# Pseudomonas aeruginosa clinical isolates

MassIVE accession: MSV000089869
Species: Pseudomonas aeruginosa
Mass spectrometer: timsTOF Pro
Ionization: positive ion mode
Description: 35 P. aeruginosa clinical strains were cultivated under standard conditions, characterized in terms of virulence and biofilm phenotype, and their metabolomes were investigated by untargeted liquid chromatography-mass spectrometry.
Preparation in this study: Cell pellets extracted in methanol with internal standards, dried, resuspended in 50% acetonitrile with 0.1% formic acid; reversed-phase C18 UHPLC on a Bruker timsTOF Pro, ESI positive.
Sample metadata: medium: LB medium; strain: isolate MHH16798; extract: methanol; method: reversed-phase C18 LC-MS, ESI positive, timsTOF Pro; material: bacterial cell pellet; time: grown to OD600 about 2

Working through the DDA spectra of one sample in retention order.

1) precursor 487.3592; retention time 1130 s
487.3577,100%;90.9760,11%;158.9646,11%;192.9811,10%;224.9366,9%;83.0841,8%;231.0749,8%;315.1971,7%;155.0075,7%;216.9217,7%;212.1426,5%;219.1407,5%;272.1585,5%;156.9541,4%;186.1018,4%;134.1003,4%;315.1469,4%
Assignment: No annotation.

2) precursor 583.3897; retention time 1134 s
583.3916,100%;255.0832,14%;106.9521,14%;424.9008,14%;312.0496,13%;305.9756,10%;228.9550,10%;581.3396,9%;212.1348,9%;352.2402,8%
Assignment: Not annotated.

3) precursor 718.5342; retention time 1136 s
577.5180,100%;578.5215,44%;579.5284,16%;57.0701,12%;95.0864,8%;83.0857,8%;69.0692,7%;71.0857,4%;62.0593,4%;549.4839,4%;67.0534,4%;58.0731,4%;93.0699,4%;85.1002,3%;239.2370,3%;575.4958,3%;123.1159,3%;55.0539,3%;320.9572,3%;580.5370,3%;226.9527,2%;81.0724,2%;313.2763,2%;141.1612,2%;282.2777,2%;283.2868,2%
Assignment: [M+H]+ of PE 34:1, C39H76NO8P (rule-based lipid annotation).
Peaks:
- 57.0701 C4H9+
- 62.0593 C2H8NO+
- 69.0692 C5H9+
- 71.0857 C5H11+
- 83.0857 C6H11+
- 95.0864 C7H11+
- 577.5180 C37H69O4+ loss of C2H8NO4P
